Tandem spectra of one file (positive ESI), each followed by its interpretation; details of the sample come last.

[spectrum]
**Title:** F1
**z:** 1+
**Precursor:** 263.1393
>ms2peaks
116.071[4%] <C5H10NO2+ loss of C9H9NO>
120.081[4%] <C8H10N+ loss of C6H9NO3>
187.123[8%] <C12H15N2+ loss of C2H4O3>
203.119[6%] <C12H15N2O+ loss of C2H4O2>
217.099[7%]
217.135[4%]
231.113[79%] <C13H15N2O2+ loss of CH4O>
245.066[7%]
245.092[16%]
245.129[31%] <C14H17N2O2+ loss of H2O>
263.140[100%] <C14H19N2O3+ precursor>
Call: Composition C14H19N2O3+; not identified further. (p = 0.99). It comes off at 198 s.

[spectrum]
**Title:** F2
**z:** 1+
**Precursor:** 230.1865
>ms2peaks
88.112[39%] <C5H14N+ loss of C6H10N2O2>
89.071[6%] <C3H9N2O+ loss of C8H15NO>
114.055[100%] <C5H8NO2+ loss of C6H16N2>
126.055[5%] <C6H8NO2+ loss of C5H16N2>
141.139[7%] <C8H17N2+ loss of C3H7NO2>
142.123[63%] <C8H16NO+ loss of C3H8N2O>
143.081[97%] <C6H11N2O2+ loss of C5H13N>
159.149[95%] <C8H19N2O+ loss of C3H5NO>
183.149[4%] <C10H19N2O+ loss of CH5NO>
201.160[11%] <C10H21N2O2+ loss of CH3N>
212.176[8%] <C11H22N3O+ loss of H2O>
213.160[4%] <C11H21N2O2+ loss of NH3>
230.186[56%] <C11H24N3O2+ precursor>
Call: Likely formula C11H23N3O2 ([M+H]+, ion C11H24N3O2+). Class: Carboxylic acids and derivatives. (p = 0.99). It comes off at 198 s.

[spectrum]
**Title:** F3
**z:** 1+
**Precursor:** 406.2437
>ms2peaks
144.102[10%] <C7H14NO2+>
236.149[100%] <C10H22NO5+ loss of C9H14O3>
356.207[11%] <C18H30NO6+ loss of CH6O2>
374.217[51%] <C18H32NO7+ loss of CH4O>
388.233[17%] <C19H34NO7+ loss of H2O>
406.244[63%] <C19H36NO8+ precursor>
Call: Best ion formula, uncertain: C19H36NO8+. Class: Fatty Acyls. (p = 0.88). It comes off at 202 s.

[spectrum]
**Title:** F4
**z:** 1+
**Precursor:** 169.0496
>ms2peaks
81.034[6%] <C5H5O+ loss of C3H4O3>
81.070[5%] <C6H9+ loss of C2O4>
109.028[30%] <C6H5O2+ loss of C2H4O2>
109.065[8%]
111.008[5%] <C5H3O3+ loss of C3H6O>
126.031[21%] <C6H6O3+•>
141.054[100%] <C7H9O3+ loss of CO>
154.026[4%]
169.049[54%] <C8H9O4+ precursor>
Call: Likely formula C8H8O4 ([M+H]+, ion C8H9O4+). (p = 0.83). It comes off at 210 s.
Possible structures for C8H8O4 [M+H]+ (probability): 0.30 2,6-Dimethoxyquinone, COC1=CC(=O)C=C(OC)C1=O | 0.17 2,5-Dimethoxy-1,4-benzoquinone, COC1=CC(=O)C(OC)=CC1=O | 0.09 4,5-dimethoxycyclohexa-3,5-diene-1,2-dione, COC1=CC(=O)C(=O)C=C1OC | 0.05 3,5-dimethoxycyclohexa-3,5-diene-1,2-dione, COC1=CC(=O)C(=O)C(OC)=C1 | 0.39 not listed

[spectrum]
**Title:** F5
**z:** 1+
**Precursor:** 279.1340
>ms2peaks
120.081[3%] <C8H10N+ loss of C6H9NO4>
147.092[73%] <C9H11N2+ loss of C5H8O4>
149.023[4%] <C8H5O3+ loss of C6H14N2O>
189.102[19%] <C11H13N2O+ loss of C3H6O3>
190.110[64%] <C11H14N2O+•>
191.083[4%]
191.118[11%] <C11H15N2O+ loss of C3H4O3>
205.134[7%]
233.092[4%] <C12H13N2O3+ loss of C2H6O>
233.130[13%]
247.109[10%]
247.144[6%]
261.086[7%]
261.123[15%] <C14H17N2O3+ loss of H2O>
261.160[9%]
279.135[100%] <C14H19N2O4+ precursor>
Call: Likely formula C14H18N2O4 ([M+H]+, ion C14H19N2O4+). (p = 0.89). It comes off at 213 s.
Possible structures for C14H18N2O4 [M+H]+ (probability): 0.42 alpha-ribazole, Cc1cc2ncn(C3OC(CO)C(O)C3O)c2cc1C | 0.58 not listed

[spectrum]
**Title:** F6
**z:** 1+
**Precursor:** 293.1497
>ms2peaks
130.086[3%] <C6H12NO2+ loss of C9H9NO2>
136.076[2%] <C8H10NO+ loss of C7H11NO3>
207.114[2%]
219.114[4%]
229.136[4%]
231.115[2%]
231.149[2%] <C14H19N2O+ loss of CH2O3>
233.089[2%]
243.113[3%] <C14H15N2O2+ loss of CH6O2>
247.102[2%]
247.145[3%] <C14H19N2O2+ loss of CH2O2>
249.160[2%] <C14H21N2O2+ loss of CO2>
257.092[2%]
257.128[6%] <C15H17N2O2+ loss of 2 H2O>
261.123[7%] <C14H17N2O3+ loss of CH4O>
275.102[7%]
275.139[41%] <C15H19N2O3+ loss of H2O>
276.124[2%]
293.150[100%] <C15H21N2O4+ precursor>
Call: Composition C15H21N2O4+; not identified further. (p = 0.98). It comes off at 214 s.

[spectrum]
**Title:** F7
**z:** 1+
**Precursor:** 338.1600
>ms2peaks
142.050[2%] <C6H8NO3+ loss of C11H16O3>
149.096[3%] <C10H13O+ loss of C7H11NO5>
154.050[14%] <C7H8NO3+ loss of C10H16O3>
161.096[2%] <C11H13O+ loss of C6H11NO5>
168.065[6%] <C8H10NO3+ loss of C9H14O3>
180.065[7%] <C9H10NO3+ loss of C8H14O3>
182.081[3%] <C9H12NO3+ loss of C8H12O3>
214.086[2%]
226.123[7%] <C15H16NO+ loss of C2H8O5>
228.101[3%] <C14H14NO2+ loss of C3H10O4>
229.086[2%] <C14H13O3+ loss of C3H11NO3>
243.125[4%] <C15H17NO2+•>
247.096[4%] <C14H15O4+ loss of C3H9NO2>
253.109[3%] <C16H15NO2+•>
256.096[5%] <C15H14NO3+ loss of C2H10O3>
271.120[2%] <C16H17NO3+•>
274.144[13%] <C16H20NO3+ loss of CH2O2 + H2O>
278.139[4%] <C15H20NO4+ loss of C2H4O2>
302.138[21%] <C17H20NO4+ loss of 2 H2O>
320.114[3%]
320.151[7%]
338.160[100%] <C17H24NO6+ precursor>
Call: Likely formula C17H23NO6 ([M+H]+, ion C17H24NO6+). (p = 0.88). It comes off at 214 s.

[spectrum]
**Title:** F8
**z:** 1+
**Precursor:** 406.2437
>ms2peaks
93.070[8%] <C7H9+>
139.075[5%] <C8H11O2+>
144.102[13%] <C7H14NO2+>
236.149[100%] <C10H22NO5+ loss of C9H14O3>
356.206[19%] <C18H30NO6+ loss of CH6O2>
374.217[95%] <C18H32NO7+ loss of CH4O>
388.232[19%] <C19H34NO7+ loss of H2O>
406.243[85%] <C19H36NO8+ precursor>
Call: Best ion formula, uncertain: C19H36NO8+. Class: Fatty Acyls. (p = 0.88). It comes off at 215 s.

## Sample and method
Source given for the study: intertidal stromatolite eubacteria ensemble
Instrument: Q Exactive
Setting: stromatolite barrage pool
Material: pool water (dissolved organic matter)
Method: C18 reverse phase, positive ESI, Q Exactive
Extract: methanol (100%)
Site: S2
Title: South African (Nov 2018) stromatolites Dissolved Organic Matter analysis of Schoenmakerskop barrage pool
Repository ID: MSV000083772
